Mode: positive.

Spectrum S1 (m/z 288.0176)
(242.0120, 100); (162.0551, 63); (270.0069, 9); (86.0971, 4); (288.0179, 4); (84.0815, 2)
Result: Ion C10H10NO7S+, likely [M+H]+ of C10H9NO7S; structure open. RT 147 s.
Peak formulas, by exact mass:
- m/z 162.0551 C9H8NO2+
- m/z 242.0120 C9H8NO5S+
- m/z 270.0069 C10H8NO6S+
- m/z 288.0179 precursor
Ranked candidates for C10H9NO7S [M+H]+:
- 14% O=C(O)CC1C(=O)Nc2ccc(OS(=O)(=O)O)cc21 (in silico)
- 86% something else

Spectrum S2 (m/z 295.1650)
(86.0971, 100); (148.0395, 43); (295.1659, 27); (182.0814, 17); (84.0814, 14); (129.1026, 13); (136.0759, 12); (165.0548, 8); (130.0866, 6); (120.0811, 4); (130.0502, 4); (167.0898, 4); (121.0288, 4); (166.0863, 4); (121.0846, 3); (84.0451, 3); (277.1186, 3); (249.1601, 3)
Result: Ion C15H23N2O4+, likely [M+H]+ of C15H22N2O4; structure open. RT 151 s.
Peak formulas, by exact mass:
- m/z 84.0814 C5H10N+
- m/z 86.0971 C5H12N+
- m/z 120.0811 C8H10N+
- m/z 129.1026 C6H13N2O+
- m/z 130.0502 C5H8NO3+
- m/z 130.0866 C6H12NO2+
- m/z 136.0759 C8H10NO+
- m/z 148.0395 C8H6NO2+
- m/z 165.0548 C9H9O3+
- m/z 182.0814 C9H12NO3+
- m/z 295.1659 precursor

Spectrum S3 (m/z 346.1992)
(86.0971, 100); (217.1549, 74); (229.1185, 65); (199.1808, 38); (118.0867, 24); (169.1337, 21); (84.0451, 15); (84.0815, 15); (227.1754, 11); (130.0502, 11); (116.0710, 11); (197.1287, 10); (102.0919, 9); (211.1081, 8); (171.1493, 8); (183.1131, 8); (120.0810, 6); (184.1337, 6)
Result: Ion C15H28N3O6+, likely [M+H]+ of C15H27N3O6; structure open. RT 152 s.
Peak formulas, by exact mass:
- m/z 84.0451 C4H6NO+
- m/z 84.0815 C5H10N+
- m/z 86.0971 C5H12N+
- m/z 102.0919 C5H12NO+
- m/z 116.0710 C5H10NO2+
- m/z 118.0867 C5H12NO2+
- m/z 120.0810 C8H10N+
- m/z 130.0502 C5H8NO3+
- m/z 169.1337 C9H17N2O+
- m/z 171.1493 C9H19N2O+
- m/z 183.1131 C9H15N2O2+
- m/z 184.1337 C10H18NO2+
- m/z 197.1287 C10H17N2O2+
- m/z 199.1808 C11H23N2O+
- m/z 211.1081 C10H15N2O3+
- m/z 217.1549 C10H21N2O3+
- m/z 227.1754 C12H23N2O2+
- m/z 229.1185 C10H17N2O4+

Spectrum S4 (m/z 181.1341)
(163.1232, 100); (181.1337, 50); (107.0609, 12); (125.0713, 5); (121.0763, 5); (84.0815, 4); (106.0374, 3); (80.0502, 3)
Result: Ion C10H17N2O+, likely [M+H]+ of C10H16N2O; structure open. RT 155 s.
Peak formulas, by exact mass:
- m/z 107.0609 C6H7N2+
- m/z 121.0763 C7H9N2+
- m/z 125.0713 C6H9N2O+
- m/z 163.1232 C10H15N2+
- m/z 181.1337 precursor

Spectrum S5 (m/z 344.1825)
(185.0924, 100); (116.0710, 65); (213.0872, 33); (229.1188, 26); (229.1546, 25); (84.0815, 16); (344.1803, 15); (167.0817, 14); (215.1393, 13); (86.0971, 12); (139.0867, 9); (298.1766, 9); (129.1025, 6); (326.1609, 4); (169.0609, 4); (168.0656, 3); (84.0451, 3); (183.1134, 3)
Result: Ion C15H26N3O6+, likely [M+H]+ of C15H25N3O6; structure open. RT 156 s.
Peak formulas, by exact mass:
- m/z 84.0815 C5H10N+
- m/z 86.0971 C5H12N+
- m/z 116.0710 C5H10NO2+
- m/z 129.1025 C6H13N2O+
- m/z 139.0867 C7H11N2O+
- m/z 167.0817 C8H11N2O2+
- m/z 169.0609 C7H9N2O3+
- m/z 185.0924 C8H13N2O3+
- m/z 213.0872 C9H13N2O4+
- m/z 215.1393 C10H19N2O3+
- m/z 229.1188 C10H17N2O4+
- m/z 229.1546 C11H21N2O3+
- m/z 298.1766 C14H24N3O4+
- m/z 344.1803 precursor

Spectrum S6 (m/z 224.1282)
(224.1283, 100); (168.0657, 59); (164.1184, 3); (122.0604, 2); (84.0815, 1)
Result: Composition C12H18NO3+; not identified further. RT 156 s.
Peak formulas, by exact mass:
- m/z 168.0657 C8H10NO3+
- m/z 224.1283 precursor

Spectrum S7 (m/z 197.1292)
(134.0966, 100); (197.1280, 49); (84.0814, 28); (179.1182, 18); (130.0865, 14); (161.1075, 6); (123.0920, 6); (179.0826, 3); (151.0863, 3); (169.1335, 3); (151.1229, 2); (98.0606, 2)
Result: Composition C10H17N2O2+; not identified further. RT 162 s.
Peak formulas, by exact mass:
- m/z 84.0814 C5H10N+
- m/z 123.0920 C7H11N2+
- m/z 130.0865 C6H12NO2+
- m/z 134.0966 C9H12N+
- m/z 161.1075 C10H13N2+
- m/z 179.1182 C10H15N2O+
- m/z 197.1280 precursor

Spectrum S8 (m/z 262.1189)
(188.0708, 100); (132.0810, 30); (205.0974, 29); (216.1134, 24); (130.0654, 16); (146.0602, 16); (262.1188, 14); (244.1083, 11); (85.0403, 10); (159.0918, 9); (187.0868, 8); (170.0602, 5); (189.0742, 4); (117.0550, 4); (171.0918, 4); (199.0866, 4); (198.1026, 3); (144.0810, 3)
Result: Composition C13H16N3O3+; not identified further. RT 164 s.
Peak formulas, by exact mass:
- m/z 85.0403 C3H5N2O+
- m/z 130.0654 C9H8N+
- m/z 132.0810 C9H10N+
- m/z 146.0602 C9H8NO+
- m/z 159.0918 C10H11N2+
- m/z 170.0602 C11H8NO+
- m/z 187.0868 C11H11N2O+
- m/z 188.0708 C11H10NO2+
- m/z 205.0974 C11H13N2O2+
- m/z 216.1134 C12H14N3O+
- m/z 244.1083 C13H14N3O2+
- m/z 262.1188 precursor

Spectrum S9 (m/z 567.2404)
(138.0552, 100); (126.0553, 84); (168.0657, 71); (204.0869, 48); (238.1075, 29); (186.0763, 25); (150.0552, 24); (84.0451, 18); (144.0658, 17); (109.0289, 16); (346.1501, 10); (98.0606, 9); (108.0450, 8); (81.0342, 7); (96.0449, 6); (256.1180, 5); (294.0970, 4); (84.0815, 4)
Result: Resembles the [M+H]+ spectrum of (NAG)(DAM)-None (CC(=O)NC1C(OC2C(COC(C)=O)OC(O)C(NC(C)=O)C2OC(C)C(=O)O)OC(CO)C(O)C1O, m/z 539.2083); the precursor differs by +C2H4. Ion C23H39N2O14+, neutral C23H38N2O14. The link is tentative. RT 165 s.
Peak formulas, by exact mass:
- m/z 126.0553 C6H8NO2+
- m/z 138.0552 C7H8NO2+
- m/z 144.0658 C6H10NO3+
- m/z 150.0552 C8H8NO2+
- m/z 168.0657 C8H10NO3+
- m/z 186.0763 C8H12NO4+
- m/z 204.0869 C8H14NO5+
- m/z 238.1075 C12H16NO4+
- m/z 256.1180 C12H18NO5+
- m/z 294.0970 C14H16NO6+
- m/z 346.1501 C15H24NO8+

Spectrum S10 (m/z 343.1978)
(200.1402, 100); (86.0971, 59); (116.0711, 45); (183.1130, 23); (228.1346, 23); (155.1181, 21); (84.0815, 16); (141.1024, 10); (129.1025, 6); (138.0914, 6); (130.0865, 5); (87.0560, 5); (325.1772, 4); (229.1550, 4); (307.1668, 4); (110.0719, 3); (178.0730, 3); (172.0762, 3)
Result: Ion C15H27N4O5+, likely [M+H]+ of C15H26N4O5; structure open. RT 165 s.
Peak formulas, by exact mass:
- m/z 84.0815 C5H10N+
- m/z 86.0971 C5H12N+
- m/z 87.0560 C3H7N2O+
- m/z 116.0711 C5H10NO2+
- m/z 129.1025 C6H13N2O+
- m/z 130.0865 C6H12NO2+
- m/z 138.0914 C8H12NO+
- m/z 141.1024 C7H13N2O+
- m/z 155.1181 C8H15N2O+
- m/z 183.1130 C9H15N2O2+
- m/z 200.1402 C9H18N3O2+
- m/z 228.1346 C10H18N3O3+

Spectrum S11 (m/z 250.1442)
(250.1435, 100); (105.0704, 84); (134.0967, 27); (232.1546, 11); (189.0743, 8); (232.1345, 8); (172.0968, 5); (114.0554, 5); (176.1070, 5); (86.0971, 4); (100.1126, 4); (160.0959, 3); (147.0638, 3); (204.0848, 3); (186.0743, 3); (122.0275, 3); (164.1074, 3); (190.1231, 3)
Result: Ion formula probably C14H20NO3+. Possibly formed in the source. RT 170 s.
Peak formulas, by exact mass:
- m/z 86.0971 C5H12N+
- m/z 100.1126 C6H14N+
- m/z 105.0704 C8H9+
- m/z 114.0554 C5H8NO2+
- m/z 134.0967 C9H12N+
- m/z 172.0968 C8H14NO3+
- m/z 176.1070 C11H14NO+
- m/z 232.1345 C14H18NO2+
- m/z 250.1435 precursor

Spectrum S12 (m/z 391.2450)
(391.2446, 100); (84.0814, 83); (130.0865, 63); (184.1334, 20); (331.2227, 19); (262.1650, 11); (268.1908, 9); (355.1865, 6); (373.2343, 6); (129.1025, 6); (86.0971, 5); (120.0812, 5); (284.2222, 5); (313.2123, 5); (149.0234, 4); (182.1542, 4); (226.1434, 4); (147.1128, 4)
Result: Ion C18H35N2O7+, likely [M+H]+ of C18H34N2O7; structure open. RT 172 s.
Peak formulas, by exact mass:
- m/z 84.0814 C5H10N+
- m/z 86.0971 C5H12N+
- m/z 120.0812 C8H10N+
- m/z 129.1025 C6H13N2O+
- m/z 130.0865 C6H12NO2+
- m/z 147.1128 C6H15N2O2+
- m/z 149.0234 C8H5O3+
- m/z 182.1542 C11H20NO+
- m/z 184.1334 C10H18NO2+
- m/z 226.1434 C12H20NO3+
- m/z 262.1650 C12H24NO5+
- m/z 268.1908 C15H26NO3+
- m/z 284.2222 C16H30NO3+
- m/z 313.2123 C16H29N2O4+
- m/z 331.2227 C16H31N2O5+
- m/z 373.2343 C18H33N2O6+
- m/z 391.2446 precursor

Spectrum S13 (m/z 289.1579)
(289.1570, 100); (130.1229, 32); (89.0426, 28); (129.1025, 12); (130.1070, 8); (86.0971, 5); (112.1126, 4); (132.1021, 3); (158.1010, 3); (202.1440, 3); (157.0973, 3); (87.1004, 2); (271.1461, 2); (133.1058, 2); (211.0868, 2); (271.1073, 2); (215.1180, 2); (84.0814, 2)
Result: Level 4: C13H24N2O3S | [M+H]+. RT 173 s.
Peak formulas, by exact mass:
- m/z 84.0814 C5H10N+
- m/z 86.0971 C5H12N+
- m/z 89.0426 C4H9S+
- m/z 112.1126 C7H14N+
- m/z 129.1025 C6H13N2O+
- m/z 130.1229 C7H16NO+
- m/z 132.1021 C6H14NO2+
- m/z 133.1058 C7H17S+
- m/z 157.0973 C7H13N2O2+
- m/z 158.1010 C8H16NS+
- m/z 202.1440 C10H20NO3+
- m/z 289.1570 precursor

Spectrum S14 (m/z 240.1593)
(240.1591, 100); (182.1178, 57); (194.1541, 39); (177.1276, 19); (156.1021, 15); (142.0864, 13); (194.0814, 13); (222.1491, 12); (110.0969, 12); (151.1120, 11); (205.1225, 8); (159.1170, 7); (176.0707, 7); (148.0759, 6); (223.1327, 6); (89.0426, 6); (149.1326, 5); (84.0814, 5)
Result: Composition C13H22NO3+; not identified further. RT 173 s.
Peak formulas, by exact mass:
- m/z 84.0814 C5H10N+
- m/z 110.0969 C7H12N+
- m/z 142.0864 C7H12NO2+
- m/z 149.1326 C11H17+
- m/z 151.1120 C10H15O+
- m/z 156.1021 C8H14NO2+
- m/z 159.1170 C12H15+
- m/z 177.1276 C12H17O+
- m/z 182.1178 C10H16NO2+
- m/z 194.1541 C12H20NO+
- m/z 205.1225 C13H17O2+
- m/z 222.1491 C13H20NO2+
- m/z 223.1327 C13H19O3+
- m/z 240.1591 precursor

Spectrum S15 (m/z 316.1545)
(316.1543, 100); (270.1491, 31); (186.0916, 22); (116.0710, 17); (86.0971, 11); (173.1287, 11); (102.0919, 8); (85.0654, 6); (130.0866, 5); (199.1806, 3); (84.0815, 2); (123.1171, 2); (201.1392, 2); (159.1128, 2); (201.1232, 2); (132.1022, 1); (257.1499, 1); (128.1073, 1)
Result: Ion C18H22NO4+, likely [M+H]+ of C18H21NO4; structure open. RT 176 s.
Peak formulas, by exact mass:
- m/z 84.0815 C5H10N+
- m/z 85.0654 C5H9O+
- m/z 86.0971 C5H12N+
- m/z 102.0919 C5H12NO+
- m/z 116.0710 C5H10NO2+
- m/z 123.1171 C9H15+
- m/z 130.0866 C6H12NO2+
- m/z 132.1022 C6H14NO2+
- m/z 186.0916 C12H12NO+
- m/z 270.1491 C17H20NO2+
- m/z 316.1543 precursor

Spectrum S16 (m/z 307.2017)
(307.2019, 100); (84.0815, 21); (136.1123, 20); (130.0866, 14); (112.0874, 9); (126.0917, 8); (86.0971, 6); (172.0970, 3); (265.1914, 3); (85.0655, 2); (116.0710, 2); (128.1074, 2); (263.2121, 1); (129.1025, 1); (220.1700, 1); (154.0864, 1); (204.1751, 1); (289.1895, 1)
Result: Ion C17H27N2O3+, likely [M+H]+ of C17H26N2O3; structure open. RT 177 s.
Peak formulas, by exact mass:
- m/z 84.0815 C5H10N+
- m/z 85.0655 C5H9O+
- m/z 86.0971 C5H12N+
- m/z 116.0710 C5H10NO2+
- m/z 126.0917 C7H12NO+
- m/z 128.1074 C7H14NO+
- m/z 129.1025 C6H13N2O+
- m/z 130.0866 C6H12NO2+
- m/z 136.1123 C9H14N+
- m/z 154.0864 C8H12NO2+
- m/z 172.0970 C8H14NO3+
- m/z 204.1751 C14H22N+
- m/z 220.1700 C14H22NO+
- m/z 263.2121 C16H27N2O+
- m/z 265.1914 C15H25N2O2+
- m/z 307.2019 precursor
Ranked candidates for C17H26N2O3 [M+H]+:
- 19% CC(=O)NC(CCCCNCCCc1ccccc1)C(=O)O (in silico)
- 81% something else

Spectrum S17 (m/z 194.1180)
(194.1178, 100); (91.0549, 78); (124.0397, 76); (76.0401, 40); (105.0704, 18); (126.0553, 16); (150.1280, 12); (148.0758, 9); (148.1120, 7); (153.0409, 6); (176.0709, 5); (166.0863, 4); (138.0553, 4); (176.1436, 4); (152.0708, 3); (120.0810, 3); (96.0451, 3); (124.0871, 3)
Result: Composition C11H16NO2+; not identified further. RT 178 s.
Peak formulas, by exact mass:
- m/z 76.0401 C2H6NO2+
- m/z 91.0549 C7H7+
- m/z 105.0704 C8H9+
- m/z 124.0397 C6H6NO2+
- m/z 126.0553 C6H8NO2+
- m/z 138.0553 C7H8NO2+
- m/z 148.0758 C9H10NO+
- m/z 148.1120 C10H14N+
- m/z 150.1280 C10H16N+
- m/z 152.0708 C8H10NO2+
- m/z 166.0863 C9H12NO2+
- m/z 194.1178 precursor

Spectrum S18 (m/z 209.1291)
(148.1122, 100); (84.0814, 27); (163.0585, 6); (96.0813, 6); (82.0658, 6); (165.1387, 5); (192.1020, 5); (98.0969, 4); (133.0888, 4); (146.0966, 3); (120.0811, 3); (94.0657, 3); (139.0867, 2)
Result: Composition C11H17N2O2+; not identified further. RT 181 s.
Peak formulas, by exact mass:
- m/z 82.0658 C5H8N+
- m/z 84.0814 C5H10N+
- m/z 96.0813 C6H10N+
- m/z 148.1122 C10H14N+
- m/z 165.1387 C10H17N2+
- m/z 192.1020 C11H14NO2+

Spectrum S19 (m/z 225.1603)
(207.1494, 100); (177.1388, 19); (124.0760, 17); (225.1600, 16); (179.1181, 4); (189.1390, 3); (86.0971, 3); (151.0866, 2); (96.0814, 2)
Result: Composition C12H21N2O2+; not identified further. RT 182 s.
Peak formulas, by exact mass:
- m/z 124.0760 C7H10NO+
- m/z 177.1388 C11H17N2+
- m/z 207.1494 C12H19N2O+
- m/z 225.1600 precursor

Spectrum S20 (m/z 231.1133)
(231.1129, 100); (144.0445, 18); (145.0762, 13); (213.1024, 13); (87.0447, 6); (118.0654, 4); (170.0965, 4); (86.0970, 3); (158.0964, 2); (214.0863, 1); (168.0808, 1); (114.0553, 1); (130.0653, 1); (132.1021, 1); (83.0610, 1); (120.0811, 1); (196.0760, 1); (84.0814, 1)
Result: Ion C13H15N2O2+, likely [M+H]+ of C13H14N2O2; structure open. Likely class: Indoles and derivatives. RT 185 s.
Peak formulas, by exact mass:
- m/z 87.0447 C4H7O2+
- m/z 114.0553 C5H8NO2+
- m/z 118.0654 C8H8N+
- m/z 130.0653 C9H8N+
- m/z 144.0445 C9H6NO+
- m/z 145.0762 C9H9N2+
- m/z 158.0964 C11H12N+
- m/z 168.0808 C12H10N+
- m/z 170.0965 C12H12N+
- m/z 213.1024 C13H13N2O+
- m/z 214.0863 C13H12NO2+
- m/z 231.1129 precursor

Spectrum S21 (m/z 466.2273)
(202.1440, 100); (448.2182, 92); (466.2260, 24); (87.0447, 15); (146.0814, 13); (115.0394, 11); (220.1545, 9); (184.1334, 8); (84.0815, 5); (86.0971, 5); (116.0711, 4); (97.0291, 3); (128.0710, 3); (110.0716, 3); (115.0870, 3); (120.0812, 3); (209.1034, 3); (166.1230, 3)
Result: Level 4: C20H35NO11 | [M+H]+. RT 191 s.
Peak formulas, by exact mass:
- m/z 84.0815 C5H10N+
- m/z 86.0971 C5H12N+
- m/z 87.0447 C4H7O2+
- m/z 115.0394 C5H7O3+
- m/z 116.0711 C5H10NO2+
- m/z 146.0814 C6H12NO3+
- m/z 184.1334 C10H18NO2+
- m/z 202.1440 C10H20NO3+
- m/z 220.1545 C10H22NO4+
- m/z 448.2182 C20H34NO10+
- m/z 466.2260 precursor

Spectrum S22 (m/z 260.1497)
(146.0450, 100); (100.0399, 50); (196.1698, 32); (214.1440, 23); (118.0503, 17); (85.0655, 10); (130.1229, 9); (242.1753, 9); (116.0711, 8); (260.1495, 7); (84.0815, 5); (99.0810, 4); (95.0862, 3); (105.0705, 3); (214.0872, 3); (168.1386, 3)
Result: Ion C12H22NO5+, likely [M+H]+ of C12H21NO5; structure open. Likely class: Carboxylic acids and derivatives. RT 194 s.
Peak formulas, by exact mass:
- m/z 84.0815 C5H10N+
- m/z 85.0655 C5H9O+
- m/z 99.0810 C6H11O+
- m/z 100.0399 C4H6NO2+
- m/z 116.0711 C5H10NO2+
- m/z 118.0503 C4H8NO3+
- m/z 130.1229 C7H16NO+
- m/z 146.0450 C5H8NO4+
- m/z 214.1440 C11H20NO3+
- m/z 260.1495 precursor
Ranked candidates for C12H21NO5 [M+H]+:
- 20% CCCCCC(=O)CC(NC(C)C(=O)O)C(=O)O (in silico)
- 80% something else

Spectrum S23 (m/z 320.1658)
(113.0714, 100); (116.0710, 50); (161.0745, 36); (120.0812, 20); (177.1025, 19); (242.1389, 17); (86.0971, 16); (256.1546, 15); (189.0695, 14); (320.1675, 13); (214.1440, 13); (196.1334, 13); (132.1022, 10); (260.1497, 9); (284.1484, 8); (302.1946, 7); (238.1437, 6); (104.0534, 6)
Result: Ion C13H26N3O4S+, likely [M+H]+ of C13H25N3O4S; structure open. Likely class: Carboxylic acids and derivatives. RT 198 s.
Peak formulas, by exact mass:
- m/z 86.0971 C5H12N+
- m/z 104.0534 C4H10NS+
- m/z 113.0714 C5H9N2O+
- m/z 116.0710 C5H10NO2+
- m/z 120.0812 C8H10N+
- m/z 132.1022 C6H14NO2+
- m/z 161.0745 C6H13N2OS+
- m/z 177.1025 C10H13N2O+
- m/z 189.0695 C7H13N2O2S+
- m/z 196.1334 C11H18NO2+
- m/z 214.1440 C11H20NO3+
- m/z 238.1437 C13H20NO3+
- m/z 242.1389 C12H20NO4+
- m/z 256.1546 C13H22NO4+
- m/z 320.1675 precursor
Ranked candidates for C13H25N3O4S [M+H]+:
- 8% Gly-Met-Leu, CSCCC(NC(=O)CN)C(=O)NC(CC(C)C)C(=O)O
- 5% Gly-Met-Ile, CCC(C)C(NC(=O)C(CCSC)NC(=O)CN)C(=O)O
- 87% something else

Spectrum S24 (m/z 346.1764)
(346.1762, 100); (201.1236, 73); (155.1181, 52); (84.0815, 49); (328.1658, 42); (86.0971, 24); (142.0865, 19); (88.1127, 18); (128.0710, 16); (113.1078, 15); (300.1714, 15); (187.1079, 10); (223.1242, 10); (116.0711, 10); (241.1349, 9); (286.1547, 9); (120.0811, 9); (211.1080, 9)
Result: Ion formula probably C18H24N3O4+. RT 199 s.
Peak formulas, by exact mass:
- m/z 84.0815 C5H10N+
- m/z 86.0971 C5H12N+
- m/z 88.1127 C5H14N+
- m/z 113.1078 C6H13N2+
- m/z 116.0711 C5H10NO2+
- m/z 120.0811 C8H10N+
- m/z 128.0710 C6H10NO2+
- m/z 142.0865 C7H12NO2+
- m/z 155.1181 C8H15N2O+
- m/z 187.1079 C8H15N2O3+
- m/z 201.1236 C9H17N2O3+
- m/z 211.1080 C10H15N2O3+
- m/z 223.1242 C15H15N2+
- m/z 241.1349 C15H17N2O+
- m/z 286.1547 C16H20N3O2+
- m/z 300.1714 C17H22N3O2+
- m/z 328.1658 C18H22N3O3+
- m/z 346.1762 precursor
Ranked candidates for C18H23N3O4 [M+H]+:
- 16% CC(=O)NC(CCCCNCC(=O)c1c[nH]c2ccccc12)C(=O)O (in silico)
- 84% something else

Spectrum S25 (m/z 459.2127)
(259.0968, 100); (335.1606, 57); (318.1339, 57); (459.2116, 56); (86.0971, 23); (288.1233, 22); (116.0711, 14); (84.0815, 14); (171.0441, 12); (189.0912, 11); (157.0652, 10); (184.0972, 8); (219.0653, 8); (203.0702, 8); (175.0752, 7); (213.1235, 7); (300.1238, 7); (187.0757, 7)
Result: Ion C24H31N2O7+, likely [M+H]+ of C24H30N2O7; structure open. RT 199 s.
Peak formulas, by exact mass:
- m/z 84.0815 C5H10N+
- m/z 86.0971 C5H12N+
- m/z 116.0711 C5H10NO2+
- m/z 157.0652 C11H9O+
- m/z 171.0441 C11H7O2+
- m/z 175.0752 C11H11O2+
- m/z 184.0972 C9H14NO3+
- m/z 187.0757 C12H11O2+
- m/z 189.0912 C12H13O2+
- m/z 203.0702 C12H11O3+
- m/z 213.1235 C10H17N2O3+
- m/z 219.0653 C12H11O4+
- m/z 259.0968 C15H15O4+
- m/z 288.1233 C16H18NO4+
- m/z 300.1238 C17H18NO4+
- m/z 318.1339 C17H20NO5+
- m/z 335.1606 C17H23N2O5+
- m/z 459.2116 precursor

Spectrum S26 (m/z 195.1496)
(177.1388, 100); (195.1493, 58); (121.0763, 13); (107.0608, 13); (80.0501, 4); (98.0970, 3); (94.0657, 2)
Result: Composition C11H19N2O+; not identified further. RT 200 s.
Peak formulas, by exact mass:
- m/z 80.0501 C5H6N+
- m/z 107.0608 C6H7N2+
- m/z 121.0763 C7H9N2+
- m/z 177.1388 C11H17N2+
- m/z 195.1493 precursor

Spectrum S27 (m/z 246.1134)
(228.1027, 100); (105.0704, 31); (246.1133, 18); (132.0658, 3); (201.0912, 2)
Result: Composition C14H16NO3+; not identified further. RT 201 s.
Peak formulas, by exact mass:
- m/z 105.0704 C8H9+
- m/z 228.1027 C14H14NO2+
- m/z 246.1133 precursor

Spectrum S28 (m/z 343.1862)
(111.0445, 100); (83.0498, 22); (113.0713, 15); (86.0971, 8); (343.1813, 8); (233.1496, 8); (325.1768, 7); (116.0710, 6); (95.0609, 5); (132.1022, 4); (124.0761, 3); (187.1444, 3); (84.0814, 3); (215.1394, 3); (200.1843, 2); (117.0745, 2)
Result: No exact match. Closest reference: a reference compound, CC(C)C(NC(=O)CNCc1ccc(CO)o1)C(=O)O ([M+H]+ 285.1445), shifted by +58.0419 (+C3H6O). So [M+H]+ of C16H26N2O6. The scaffold is a hypothesis. RT 203 s.
Peak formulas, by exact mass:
- m/z 83.0498 C5H7O+
- m/z 111.0445 C6H7O2+
- m/z 187.1444 C9H19N2O2+
- m/z 215.1394 C10H19N2O3+
- m/z 233.1496 C10H21N2O4+
- m/z 325.1768 C16H25N2O5+

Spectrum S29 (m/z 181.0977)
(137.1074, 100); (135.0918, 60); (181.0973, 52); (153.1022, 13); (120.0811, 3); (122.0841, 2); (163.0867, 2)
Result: Composition C9H13N2O2+; not identified further. RT 206 s.
Peak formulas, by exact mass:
- m/z 135.0918 C8H11N2+
- m/z 137.1074 C8H13N2+
- m/z 153.1022 C8H13N2O+
- m/z 181.0973 precursor

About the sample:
Organism or sample type: Mus musculus
Acquired on: Q Exactive
Preparation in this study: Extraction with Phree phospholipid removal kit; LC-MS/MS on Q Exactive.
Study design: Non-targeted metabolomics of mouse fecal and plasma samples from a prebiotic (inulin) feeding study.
Treatment: inulin prebiotic
Extract: Phree phospholipid removal kit
Material: feces
Study: Plasma and Fecal Samples
